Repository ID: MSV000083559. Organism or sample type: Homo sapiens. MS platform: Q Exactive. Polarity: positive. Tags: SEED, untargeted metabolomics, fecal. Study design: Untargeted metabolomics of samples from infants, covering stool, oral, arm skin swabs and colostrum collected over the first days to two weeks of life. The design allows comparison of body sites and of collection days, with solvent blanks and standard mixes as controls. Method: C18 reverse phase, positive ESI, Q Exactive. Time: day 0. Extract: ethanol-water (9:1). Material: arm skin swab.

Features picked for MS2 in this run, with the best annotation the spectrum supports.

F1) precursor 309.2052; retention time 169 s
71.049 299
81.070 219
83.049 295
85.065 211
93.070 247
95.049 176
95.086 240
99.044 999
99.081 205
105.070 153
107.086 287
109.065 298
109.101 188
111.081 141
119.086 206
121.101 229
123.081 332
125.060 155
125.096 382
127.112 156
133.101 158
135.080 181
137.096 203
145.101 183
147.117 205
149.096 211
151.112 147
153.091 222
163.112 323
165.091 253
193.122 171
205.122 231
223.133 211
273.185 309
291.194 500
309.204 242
Ion formula C18H29O4+; adduct and structure open. Confidence 1.00.
Annotated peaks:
- 71.049 = C4H7O+
- 81.070 = C6H9+
- 83.049 = C5H7O+
- 85.065 = C5H9O+
- 93.070 = C7H9+
- 95.049 = C6H7O+
- 95.086 = C7H11+
- 99.044 = C5H7O2+
- 99.081 = C6H11O+
- 105.070 = C8H9+
- 107.086 = C8H11+
- 109.065 = C7H9O+
- 109.101 = C8H13+
- 111.081 = C7H11O+
- 119.086 = C9H11+
- 125.060 = C7H9O2+
- 127.112 = C8H15O+
- 133.101 = C10H13+
- 135.080 = C9H11O+
- 137.096 = C9H13O+
- 145.101 = C11H13+
- 147.117 = C11H15+
- 149.096 = C10H13O+
- 151.112 = C10H15O+
- 153.091 = C9H13O2+
- 163.112 = C11H15O+
- 165.091 = C10H13O2+
- 193.122 = C12H17O2+
- 205.122 = C13H17O2+
- 223.133 = C13H19O3+ (loss of C5H10O)
- 273.185 = C18H25O2+ (loss of 2 H2O)
- 291.194 = C18H27O3+ (loss of H2O)
- 309.204 = C18H29O4+ (precursor)

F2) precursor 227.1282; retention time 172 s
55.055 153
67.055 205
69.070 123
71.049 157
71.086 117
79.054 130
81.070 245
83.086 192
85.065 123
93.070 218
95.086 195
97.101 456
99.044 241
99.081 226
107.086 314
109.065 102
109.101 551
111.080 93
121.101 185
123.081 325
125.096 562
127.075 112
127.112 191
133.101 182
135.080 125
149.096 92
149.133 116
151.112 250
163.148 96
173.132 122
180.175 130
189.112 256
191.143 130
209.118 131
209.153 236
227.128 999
Ion formula C12H19O4+; adduct and structure open. Possibly formed in the source. Confidence 0.99.
Annotated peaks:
- 55.055 = C4H7+
- 67.055 = C5H7+
- 69.070 = C5H9+
- 71.049 = C4H7O+
- 71.086 = C5H11+
- 79.054 = C6H7+
- 81.070 = C6H9+
- 83.086 = C6H11+
- 85.065 = C5H9O+
- 93.070 = C7H9+
- 95.086 = C7H11+
- 97.101 = C7H13+
- 99.044 = C5H7O2+
- 99.081 = C6H11O+
- 107.086 = C8H11+
- 109.065 = C7H9O+
- 109.101 = C8H13+
- 111.080 = C7H11O+
- 127.075 = C7H11O2+
- 127.112 = C8H15O+
- 133.101 = C10H13+ (loss of C2H6O4)
- 135.080 = C9H11O+ (loss of C3H8O3)
- 149.096 = C10H13O+ (loss of C2H6O3)
- 149.133 = C11H17+ (loss of CH2O4)
- 151.112 = C10H15O+ (loss of C2H4O3)
- 189.112 = C9H17O4+ (loss of C3H2)
- 209.118 = C12H17O3+ (loss of H2O)
- 227.128 = C12H19O4+ (precursor)

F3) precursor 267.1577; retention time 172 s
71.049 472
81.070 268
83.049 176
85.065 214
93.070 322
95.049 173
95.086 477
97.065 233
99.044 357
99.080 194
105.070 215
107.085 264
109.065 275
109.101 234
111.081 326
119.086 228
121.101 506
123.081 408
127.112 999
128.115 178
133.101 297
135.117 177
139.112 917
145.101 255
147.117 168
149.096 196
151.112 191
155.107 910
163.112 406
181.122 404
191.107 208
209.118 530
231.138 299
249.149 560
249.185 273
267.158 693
Ion formula C15H23O4+; adduct and structure open. Confidence 1.00.
Annotated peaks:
- 71.049 = C4H7O+
- 81.070 = C6H9+
- 83.049 = C5H7O+
- 85.065 = C5H9O+
- 93.070 = C7H9+
- 95.049 = C6H7O+
- 95.086 = C7H11+
- 97.065 = C6H9O+
- 99.044 = C5H7O2+
- 99.080 = C6H11O+
- 105.070 = C8H9+
- 107.085 = C8H11+
- 109.065 = C7H9O+
- 109.101 = C8H13+
- 111.081 = C7H11O+
- 119.086 = C9H11+
- 127.112 = C8H15O+
- 133.101 = C10H13+
- 135.117 = C10H15+
- 139.112 = C9H15O+
- 145.101 = C11H13+
- 147.117 = C11H15+
- 149.096 = C10H13O+
- 151.112 = C10H15O+
- 155.107 = C9H15O2+
- 163.112 = C11H15O+
- 181.122 = C11H17O2+ (loss of C4H6O2)
- 191.107 = C12H15O2+ (loss of C3H8O2)
- 209.118 = C12H17O3+ (loss of C3H6O)
- 231.138 = C15H19O2+ (loss of 2 H2O)
- 249.149 = C15H21O3+ (loss of H2O)
- 267.158 = C15H23O4+ (precursor)
Possible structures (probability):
- CC1=COC2OC3(C)CCC4C(C)CCC1C24OO3 as [M+H]+: 9%
- Dihydroartemisinin, CC1CCC2C(C)C(O)OC3OC4(C)CCC1C32OO4 as [M+H-H2O]+: 5%
- something else: 86%

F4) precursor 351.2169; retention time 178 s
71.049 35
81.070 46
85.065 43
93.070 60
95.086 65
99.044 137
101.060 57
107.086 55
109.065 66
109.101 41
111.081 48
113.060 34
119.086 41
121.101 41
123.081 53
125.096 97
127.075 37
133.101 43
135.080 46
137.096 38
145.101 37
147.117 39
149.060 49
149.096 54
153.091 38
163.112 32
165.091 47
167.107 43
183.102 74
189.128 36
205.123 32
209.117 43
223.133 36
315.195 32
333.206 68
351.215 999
Best ion formula, uncertain: C20H31O5+. Confidence 0.72.
Annotated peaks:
- 71.049 = C4H7O+
- 81.070 = C6H9+
- 85.065 = C5H9O+
- 93.070 = C7H9+
- 95.086 = C7H11+
- 99.044 = C5H7O2+
- 101.060 = C5H9O2+
- 107.086 = C8H11+
- 109.065 = C7H9O+
- 109.101 = C8H13+
- 111.081 = C7H11O+
- 113.060 = C6H9O2+
- 119.086 = C9H11+
- 127.075 = C7H11O2+
- 133.101 = C10H13+
- 135.080 = C9H11O+
- 137.096 = C9H13O+
- 145.101 = C11H13+
- 147.117 = C11H15+
- 149.060 = C9H9O2+
- 149.096 = C10H13O+
- 153.091 = C9H13O2+
- 163.112 = C11H15O+
- 165.091 = C10H13O2+
- 167.107 = C10H15O2+
- 183.102 = C10H15O3+
- 189.128 = C13H17O+
- 205.123 = C13H17O2+
- 209.117 = C12H17O3+
- 223.133 = C13H19O3+
- 315.195 = C20H27O3+ (loss of 2 H2O)
- 333.206 = C20H29O4+ (loss of H2O)
- 351.215 = C20H31O5+ (precursor)

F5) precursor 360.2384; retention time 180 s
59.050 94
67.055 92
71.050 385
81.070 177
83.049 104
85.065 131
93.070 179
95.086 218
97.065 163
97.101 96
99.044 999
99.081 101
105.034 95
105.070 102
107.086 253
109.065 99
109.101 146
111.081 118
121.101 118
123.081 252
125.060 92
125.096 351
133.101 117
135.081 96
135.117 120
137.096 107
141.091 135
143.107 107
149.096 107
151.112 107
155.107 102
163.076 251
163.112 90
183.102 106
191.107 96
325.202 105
Ion C18H34NO6+, likely [M+NH4]+ of C18H30O6; structure open. Confidence 0.97.
Annotated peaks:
- 59.050 = C3H7O+
- 67.055 = C5H7+
- 71.050 = C4H7O+
- 81.070 = C6H9+
- 83.049 = C5H7O+
- 85.065 = C5H9O+
- 93.070 = C7H9+
- 95.086 = C7H11+
- 97.065 = C6H9O+
- 97.101 = C7H13+
- 99.044 = C5H7O2+
- 99.081 = C6H11O+
- 105.034 = C7H5O+
- 105.070 = C8H9+
- 107.086 = C8H11+
- 109.065 = C7H9O+
- 109.101 = C8H13+
- 111.081 = C7H11O+
- 125.060 = C7H9O2+
- 133.101 = C10H13+
- 135.081 = C9H11O+
- 135.117 = C10H15+
- 137.096 = C9H13O+
- 141.091 = C8H13O2+
- 143.107 = C8H15O2+
- 149.096 = C10H13O+
- 151.112 = C10H15O+
- 155.107 = C9H15O2+
- 163.076 = C10H11O2+
- 163.112 = C11H15O+
- 183.102 = C10H15O3+
- 191.107 = C12H15O2+
- 325.202 = C18H29O5+ (loss of H2O + NH3)

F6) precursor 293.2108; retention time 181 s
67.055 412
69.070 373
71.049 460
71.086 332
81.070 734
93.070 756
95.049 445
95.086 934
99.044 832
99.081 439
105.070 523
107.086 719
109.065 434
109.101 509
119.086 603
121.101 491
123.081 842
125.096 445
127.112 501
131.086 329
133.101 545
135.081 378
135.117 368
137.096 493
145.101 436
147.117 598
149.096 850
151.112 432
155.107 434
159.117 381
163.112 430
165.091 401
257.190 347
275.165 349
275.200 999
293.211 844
Ion formula C18H29O3+; adduct and structure open. Class: Fatty Acyls. Confidence 1.00.
Annotated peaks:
- 67.055 = C5H7+
- 69.070 = C5H9+
- 71.049 = C4H7O+
- 71.086 = C5H11+
- 81.070 = C6H9+
- 93.070 = C7H9+
- 95.049 = C6H7O+
- 95.086 = C7H11+
- 99.044 = C5H7O2+
- 99.081 = C6H11O+
- 105.070 = C8H9+
- 107.086 = C8H11+
- 109.065 = C7H9O+
- 109.101 = C8H13+
- 119.086 = C9H11+
- 127.112 = C8H15O+
- 131.086 = C10H11+
- 133.101 = C10H13+
- 135.081 = C9H11O+
- 135.117 = C10H15+
- 137.096 = C9H13O+
- 145.101 = C11H13+
- 147.117 = C11H15+
- 149.096 = C10H13O+
- 151.112 = C10H15O+
- 155.107 = C9H15O2+
- 159.117 = C12H15+
- 163.112 = C11H15O+
- 165.091 = C10H13O2+
- 257.190 = C18H25O+ (loss of 2 H2O)
- 275.200 = C18H27O2+ (loss of H2O)
- 293.211 = C18H29O3+ (precursor)

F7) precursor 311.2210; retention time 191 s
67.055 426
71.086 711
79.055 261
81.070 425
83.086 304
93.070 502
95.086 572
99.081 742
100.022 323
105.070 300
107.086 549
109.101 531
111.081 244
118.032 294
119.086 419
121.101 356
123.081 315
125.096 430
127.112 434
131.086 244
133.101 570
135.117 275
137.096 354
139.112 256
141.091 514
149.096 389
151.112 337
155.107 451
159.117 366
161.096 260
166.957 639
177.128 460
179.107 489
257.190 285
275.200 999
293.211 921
Ion formula C18H31O4+; adduct and structure open. Confidence 1.00.
Annotated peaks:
- 67.055 = C5H7+
- 71.086 = C5H11+
- 79.055 = C6H7+
- 81.070 = C6H9+
- 83.086 = C6H11+
- 93.070 = C7H9+
- 95.086 = C7H11+
- 99.081 = C6H11O+
- 105.070 = C8H9+
- 107.086 = C8H11+
- 109.101 = C8H13+
- 111.081 = C7H11O+
- 119.086 = C9H11+
- 127.112 = C8H15O+
- 131.086 = C10H11+
- 133.101 = C10H13+
- 135.117 = C10H15+
- 137.096 = C9H13O+
- 139.112 = C9H15O+
- 141.091 = C8H13O2+
- 149.096 = C10H13O+
- 151.112 = C10H15O+
- 155.107 = C9H15O2+
- 159.117 = C12H15+
- 161.096 = C11H13O+
- 177.128 = C12H17O+
- 179.107 = C11H15O2+
- 257.190 = C18H25O+ (loss of 3 H2O)
- 275.200 = C18H27O2+ (loss of 2 H2O)
- 293.211 = C18H29O3+ (loss of H2O)

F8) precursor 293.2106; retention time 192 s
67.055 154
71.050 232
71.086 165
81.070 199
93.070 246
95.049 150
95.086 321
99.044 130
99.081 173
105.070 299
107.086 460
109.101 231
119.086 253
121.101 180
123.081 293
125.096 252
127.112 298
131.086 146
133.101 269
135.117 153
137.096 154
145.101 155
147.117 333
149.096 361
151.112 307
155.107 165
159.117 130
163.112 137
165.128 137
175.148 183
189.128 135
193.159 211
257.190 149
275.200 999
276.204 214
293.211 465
Ion formula C18H29O3+; adduct and structure open. Class: Fatty Acyls. Confidence 1.00.
Annotated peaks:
- 67.055 = C5H7+
- 71.050 = C4H7O+
- 71.086 = C5H11+
- 81.070 = C6H9+
- 93.070 = C7H9+
- 95.049 = C6H7O+
- 95.086 = C7H11+
- 99.044 = C5H7O2+
- 99.081 = C6H11O+
- 105.070 = C8H9+
- 107.086 = C8H11+
- 109.101 = C8H13+
- 119.086 = C9H11+
- 127.112 = C8H15O+
- 131.086 = C10H11+
- 133.101 = C10H13+
- 135.117 = C10H15+
- 137.096 = C9H13O+
- 145.101 = C11H13+
- 147.117 = C11H15+
- 149.096 = C10H13O+
- 151.112 = C10H15O+
- 155.107 = C9H15O2+
- 159.117 = C12H15+
- 163.112 = C11H15O+
- 165.128 = C11H17O+
- 175.148 = C13H19+
- 189.128 = C13H17O+
- 193.159 = C13H21O+
- 257.190 = C18H25O+ (loss of 2 H2O)
- 275.200 = C18H27O2+ (loss of H2O)
- 293.211 = C18H29O3+ (precursor)

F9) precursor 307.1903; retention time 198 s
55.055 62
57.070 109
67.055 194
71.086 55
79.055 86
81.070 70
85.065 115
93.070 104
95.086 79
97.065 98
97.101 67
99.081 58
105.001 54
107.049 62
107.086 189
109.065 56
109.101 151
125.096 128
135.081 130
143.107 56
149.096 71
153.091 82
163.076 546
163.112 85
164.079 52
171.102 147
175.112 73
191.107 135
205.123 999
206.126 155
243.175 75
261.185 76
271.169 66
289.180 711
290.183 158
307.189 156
Ion formula C18H27O4+; adduct and structure open. Confidence 1.00.
Annotated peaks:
- 55.055 = C4H7+
- 57.070 = C4H9+
- 67.055 = C5H7+
- 71.086 = C5H11+
- 79.055 = C6H7+
- 81.070 = C6H9+
- 85.065 = C5H9O+
- 93.070 = C7H9+
- 95.086 = C7H11+
- 97.065 = C6H9O+
- 97.101 = C7H13+
- 99.081 = C6H11O+
- 107.049 = C7H7O+
- 107.086 = C8H11+
- 109.065 = C7H9O+
- 109.101 = C8H13+
- 135.081 = C9H11O+
- 143.107 = C8H15O2+
- 149.096 = C10H13O+
- 153.091 = C9H13O2+
- 163.076 = C10H11O2+
- 163.112 = C11H15O+
- 171.102 = C9H15O3+
- 175.112 = C12H15O+
- 191.107 = C12H15O2+
- 205.123 = C13H17O2+
- 243.175 = C17H23O+ (loss of CH2O2 + H2O)
- 261.185 = C17H25O2+ (loss of CH2O2)
- 271.169 = C18H23O2+ (loss of 2 H2O)
- 289.180 = C18H25O3+ (loss of H2O)
- 307.189 = C18H27O4+ (precursor)

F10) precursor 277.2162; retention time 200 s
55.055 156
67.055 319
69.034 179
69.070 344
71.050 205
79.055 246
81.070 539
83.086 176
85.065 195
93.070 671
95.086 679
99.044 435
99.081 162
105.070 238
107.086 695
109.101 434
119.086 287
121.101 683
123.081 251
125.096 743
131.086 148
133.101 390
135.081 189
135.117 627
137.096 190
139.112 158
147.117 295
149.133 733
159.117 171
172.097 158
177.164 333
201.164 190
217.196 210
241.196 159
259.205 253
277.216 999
Ion formula C18H29O2+; adduct and structure open. Class: Prenol lipids. Confidence 1.00.
Annotated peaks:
- 55.055 = C4H7+
- 67.055 = C5H7+
- 69.034 = C4H5O+
- 69.070 = C5H9+
- 71.050 = C4H7O+
- 79.055 = C6H7+
- 81.070 = C6H9+
- 83.086 = C6H11+
- 85.065 = C5H9O+
- 93.070 = C7H9+
- 95.086 = C7H11+
- 99.044 = C5H7O2+
- 99.081 = C6H11O+
- 105.070 = C8H9+
- 107.086 = C8H11+
- 109.101 = C8H13+
- 119.086 = C9H11+
- 131.086 = C10H11+
- 133.101 = C10H13+
- 135.081 = C9H11O+
- 135.117 = C10H15+
- 137.096 = C9H13O+
- 139.112 = C9H15O+
- 147.117 = C11H15+
- 149.133 = C11H17+
- 159.117 = C12H15+
- 177.164 = C13H21+
- 201.164 = C15H21+ (loss of C3H8O2)
- 217.196 = C16H25+ (loss of C2H4O2)
- 241.196 = C18H25+ (loss of 2 H2O)
- 259.205 = C18H27O+ (loss of H2O)
- 277.216 = C18H29O2+ (precursor)

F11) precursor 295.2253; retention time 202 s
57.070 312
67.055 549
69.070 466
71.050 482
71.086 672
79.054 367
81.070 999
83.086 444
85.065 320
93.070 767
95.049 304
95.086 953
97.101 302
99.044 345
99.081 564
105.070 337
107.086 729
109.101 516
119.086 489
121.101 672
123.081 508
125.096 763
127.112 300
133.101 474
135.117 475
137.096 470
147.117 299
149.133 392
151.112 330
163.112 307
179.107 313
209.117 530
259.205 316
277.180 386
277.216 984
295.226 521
Ion formula C18H31O3+; adduct and structure open. Confidence 1.00.
Annotated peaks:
- 57.070 = C4H9+
- 67.055 = C5H7+
- 69.070 = C5H9+
- 71.050 = C4H7O+
- 71.086 = C5H11+
- 79.054 = C6H7+
- 81.070 = C6H9+
- 83.086 = C6H11+
- 85.065 = C5H9O+
- 93.070 = C7H9+
- 95.049 = C6H7O+
- 95.086 = C7H11+
- 97.101 = C7H13+
- 99.044 = C5H7O2+
- 99.081 = C6H11O+
- 105.070 = C8H9+
- 107.086 = C8H11+
- 109.101 = C8H13+
- 119.086 = C9H11+
- 127.112 = C8H15O+
- 133.101 = C10H13+
- 135.117 = C10H15+
- 137.096 = C9H13O+
- 147.117 = C11H15+
- 149.133 = C11H17+
- 151.112 = C10H15O+
- 163.112 = C11H15O+
- 179.107 = C11H15O2+
- 209.117 = C12H17O3+ (loss of C6H14)
- 259.205 = C18H27O+ (loss of 2 H2O)
- 277.216 = C18H29O2+ (loss of H2O)
- 295.226 = C18H31O3+ (precursor)

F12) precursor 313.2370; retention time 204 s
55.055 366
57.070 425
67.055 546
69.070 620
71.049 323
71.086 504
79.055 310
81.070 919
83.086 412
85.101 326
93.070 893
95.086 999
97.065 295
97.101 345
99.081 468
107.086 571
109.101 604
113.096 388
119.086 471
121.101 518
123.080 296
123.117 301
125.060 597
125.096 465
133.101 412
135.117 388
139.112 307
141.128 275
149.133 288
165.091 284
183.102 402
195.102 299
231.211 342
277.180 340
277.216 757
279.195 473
Level 3: related to FA 18:3;O, with +H2O (+18.0106 Da). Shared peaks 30, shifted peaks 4. That gives C18H33O4+. Treat the relationship as a lead only.
Annotated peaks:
- 55.055 = C4H7+
- 57.070 = C4H9+
- 67.055 = C5H7+
- 69.070 = C5H9+
- 71.049 = C4H7O+
- 71.086 = C5H11+
- 79.055 = C6H7+
- 81.070 = C6H9+
- 83.086 = C6H11+
- 85.101 = C6H13+
- 93.070 = C7H9+
- 95.086 = C7H11+
- 97.065 = C6H9O+
- 97.101 = C7H13+
- 99.081 = C6H11O+
- 107.086 = C8H11+
- 109.101 = C8H13+
- 113.096 = C7H13O+
- 119.086 = C9H11+
- 123.117 = C9H15+
- 125.060 = C7H9O2+
- 133.101 = C10H13+
- 135.117 = C10H15+
- 139.112 = C9H15O+
- 141.128 = C9H17O+
- 149.133 = C11H17+
- 277.216 = C18H29O2+ (loss of 2 H2O)

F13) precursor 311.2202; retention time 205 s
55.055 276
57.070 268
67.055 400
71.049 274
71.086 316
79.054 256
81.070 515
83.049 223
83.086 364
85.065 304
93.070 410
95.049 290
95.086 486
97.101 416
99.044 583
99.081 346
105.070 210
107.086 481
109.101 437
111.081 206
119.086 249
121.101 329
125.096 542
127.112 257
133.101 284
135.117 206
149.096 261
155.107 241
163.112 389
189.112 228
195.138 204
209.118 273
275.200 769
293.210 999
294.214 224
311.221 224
Ion formula C18H31O4+; adduct and structure open. Class: Fatty Acyls. Confidence 1.00.
Annotated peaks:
- 55.055 = C4H7+
- 57.070 = C4H9+
- 67.055 = C5H7+
- 71.049 = C4H7O+
- 71.086 = C5H11+
- 79.054 = C6H7+
- 81.070 = C6H9+
- 83.049 = C5H7O+
- 83.086 = C6H11+
- 85.065 = C5H9O+
- 93.070 = C7H9+
- 95.049 = C6H7O+
- 95.086 = C7H11+
- 97.101 = C7H13+
- 99.044 = C5H7O2+
- 99.081 = C6H11O+
- 105.070 = C8H9+
- 107.086 = C8H11+
- 109.101 = C8H13+
- 111.081 = C7H11O+
- 119.086 = C9H11+
- 127.112 = C8H15O+
- 133.101 = C10H13+
- 135.117 = C10H15+
- 149.096 = C10H13O+
- 155.107 = C9H15O2+
- 163.112 = C11H15O+
- 189.112 = C9H17O4+
- 195.138 = C12H19O2+
- 209.118 = C12H17O3+
- 275.200 = C18H27O2+ (loss of 2 H2O)
- 293.210 = C18H29O3+ (loss of H2O)
- 311.221 = C18H31O4+ (precursor)

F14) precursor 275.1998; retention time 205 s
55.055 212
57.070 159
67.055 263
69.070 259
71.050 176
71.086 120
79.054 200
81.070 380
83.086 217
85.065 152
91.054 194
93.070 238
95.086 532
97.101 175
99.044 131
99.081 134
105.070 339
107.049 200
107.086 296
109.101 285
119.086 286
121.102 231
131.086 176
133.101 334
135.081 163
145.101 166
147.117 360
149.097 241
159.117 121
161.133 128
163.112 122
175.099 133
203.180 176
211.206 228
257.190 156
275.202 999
Ion formula C18H27O2+; adduct and structure open. Class: Fatty Acyls. Possibly formed in the source. Confidence 1.00.
Annotated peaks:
- 55.055 = C4H7+
- 57.070 = C4H9+
- 67.055 = C5H7+
- 69.070 = C5H9+
- 71.050 = C4H7O+
- 71.086 = C5H11+
- 79.054 = C6H7+
- 81.070 = C6H9+
- 83.086 = C6H11+
- 85.065 = C5H9O+
- 91.054 = C7H7+
- 93.070 = C7H9+
- 95.086 = C7H11+
- 97.101 = C7H13+
- 99.044 = C5H7O2+
- 99.081 = C6H11O+
- 105.070 = C8H9+
- 107.049 = C7H7O+
- 107.086 = C8H11+
- 109.101 = C8H13+
- 119.086 = C9H11+
- 131.086 = C10H11+
- 133.101 = C10H13+
- 135.081 = C9H11O+
- 145.101 = C11H13+
- 147.117 = C11H15+
- 149.097 = C10H13O+
- 159.117 = C12H15+
- 161.133 = C12H17+
- 163.112 = C11H15O+
- 203.180 = C15H23+ (loss of C3H4O2)
- 257.190 = C18H25O+ (loss of H2O)
- 275.202 = C18H27O2+ (precursor)

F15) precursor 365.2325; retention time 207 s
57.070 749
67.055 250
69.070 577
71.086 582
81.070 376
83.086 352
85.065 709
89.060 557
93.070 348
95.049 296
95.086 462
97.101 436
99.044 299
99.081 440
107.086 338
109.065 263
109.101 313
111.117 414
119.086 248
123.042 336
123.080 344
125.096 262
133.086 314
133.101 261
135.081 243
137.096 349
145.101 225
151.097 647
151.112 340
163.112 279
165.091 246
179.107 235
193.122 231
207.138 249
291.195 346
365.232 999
Ion formula C21H33O5+; adduct and structure open. Confidence 0.98.
Annotated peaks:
- 57.070 = C4H9+
- 67.055 = C5H7+
- 69.070 = C5H9+
- 71.086 = C5H11+
- 81.070 = C6H9+
- 83.086 = C6H11+
- 85.065 = C5H9O+
- 93.070 = C7H9+
- 95.049 = C6H7O+
- 95.086 = C7H11+
- 97.101 = C7H13+
- 99.044 = C5H7O2+
- 99.081 = C6H11O+
- 107.086 = C8H11+
- 109.065 = C7H9O+
- 109.101 = C8H13+
- 111.117 = C8H15+
- 119.086 = C9H11+
- 133.101 = C10H13+
- 135.081 = C9H11O+
- 137.096 = C9H13O+
- 145.101 = C11H13+
- 151.097 = C6H15O4+
- 151.112 = C10H15O+
- 163.112 = C11H15O+
- 165.091 = C10H13O2+
- 179.107 = C11H15O2+
- 193.122 = C12H17O2+
- 207.138 = C13H19O2+
- 291.195 = C18H27O3+ (loss of C3H6O2)
- 365.232 = C21H33O5+ (precursor)

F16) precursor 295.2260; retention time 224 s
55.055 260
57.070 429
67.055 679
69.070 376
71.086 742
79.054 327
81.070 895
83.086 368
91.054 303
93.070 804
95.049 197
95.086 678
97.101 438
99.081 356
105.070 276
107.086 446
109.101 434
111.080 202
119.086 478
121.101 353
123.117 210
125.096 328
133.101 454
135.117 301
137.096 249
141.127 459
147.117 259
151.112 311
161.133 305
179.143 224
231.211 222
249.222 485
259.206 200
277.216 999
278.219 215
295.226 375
Ion formula C18H31O3+; adduct and structure open. Class: Fatty Acyls. Confidence 1.00.
Annotated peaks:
- 55.055 = C4H7+
- 57.070 = C4H9+
- 67.055 = C5H7+
- 69.070 = C5H9+
- 71.086 = C5H11+
- 79.054 = C6H7+
- 81.070 = C6H9+
- 83.086 = C6H11+
- 91.054 = C7H7+
- 93.070 = C7H9+
- 95.049 = C6H7O+
- 95.086 = C7H11+
- 97.101 = C7H13+
- 99.081 = C6H11O+
- 105.070 = C8H9+
- 107.086 = C8H11+
- 109.101 = C8H13+
- 111.080 = C7H11O+
- 119.086 = C9H11+
- 123.117 = C9H15+
- 133.101 = C10H13+
- 135.117 = C10H15+
- 137.096 = C9H13O+
- 141.127 = C9H17O+
- 147.117 = C11H15+
- 151.112 = C10H15O+
- 161.133 = C12H17+
- 179.143 = C12H19O+
- 231.211 = C17H27+ (loss of CH2O2 + H2O)
- 249.222 = C17H29O+ (loss of CH2O2)
- 259.206 = C18H27O+ (loss of 2 H2O)
- 277.216 = C18H29O2+ (loss of H2O)
- 295.226 = C18H31O3+ (precursor)

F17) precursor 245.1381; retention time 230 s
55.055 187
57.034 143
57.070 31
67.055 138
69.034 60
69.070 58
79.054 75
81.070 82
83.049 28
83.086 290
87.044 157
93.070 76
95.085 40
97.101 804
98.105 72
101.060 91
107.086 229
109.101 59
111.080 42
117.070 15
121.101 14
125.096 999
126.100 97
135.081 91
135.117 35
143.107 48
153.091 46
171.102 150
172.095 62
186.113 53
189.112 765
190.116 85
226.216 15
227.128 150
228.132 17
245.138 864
Ion formula C12H21O5+; adduct and structure open. Possibly formed in the source. Confidence 1.00.
Annotated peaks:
- 55.055 = C4H7+
- 57.034 = C3H5O+
- 67.055 = C5H7+
- 69.034 = C4H5O+
- 69.070 = C5H9+
- 79.054 = C6H7+
- 81.070 = C6H9+
- 83.086 = C6H11+
- 87.044 = C4H7O2+
- 93.070 = C7H9+
- 97.101 = C7H13+
- 101.060 = C5H9O2+
- 107.086 = C8H11+
- 109.101 = C8H13+
- 111.080 = C7H11O+
- 135.081 = C9H11O+
- 143.107 = C8H15O2+
- 153.091 = C9H13O2+ (loss of C3H8O3)
- 171.102 = C9H15O3+ (loss of C3H6O2)
- 189.112 = C9H17O4+ (loss of C3H4O)
- 227.128 = C12H19O4+ (loss of H2O)
- 245.138 = C12H21O5+ (precursor)

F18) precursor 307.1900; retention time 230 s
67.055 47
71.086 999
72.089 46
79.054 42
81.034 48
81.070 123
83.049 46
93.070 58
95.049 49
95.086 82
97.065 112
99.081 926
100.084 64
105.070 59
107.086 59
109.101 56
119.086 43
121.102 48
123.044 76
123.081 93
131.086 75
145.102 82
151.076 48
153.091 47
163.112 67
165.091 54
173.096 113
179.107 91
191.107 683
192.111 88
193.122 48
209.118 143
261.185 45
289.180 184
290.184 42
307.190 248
Ion formula C18H27O4+; adduct and structure open. Confidence 1.00.
Annotated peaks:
- 67.055 = C5H7+
- 71.086 = C5H11+
- 79.054 = C6H7+
- 81.034 = C5H5O+
- 81.070 = C6H9+
- 83.049 = C5H7O+
- 93.070 = C7H9+
- 95.049 = C6H7O+
- 95.086 = C7H11+
- 97.065 = C6H9O+
- 99.081 = C6H11O+
- 105.070 = C8H9+
- 107.086 = C8H11+
- 109.101 = C8H13+
- 119.086 = C9H11+
- 123.044 = C7H7O2+
- 131.086 = C10H11+
- 145.102 = C11H13+
- 151.076 = C9H11O2+
- 153.091 = C9H13O2+
- 163.112 = C11H15O+
- 165.091 = C10H13O2+
- 173.096 = C12H13O+
- 179.107 = C11H15O2+
- 191.107 = C12H15O2+
- 193.122 = C12H17O2+
- 209.118 = C12H17O3+ (loss of C6H10O)
- 261.185 = C17H25O2+ (loss of CH2O2)
- 289.180 = C18H25O3+ (loss of H2O)
- 307.190 = C18H27O4+ (precursor)
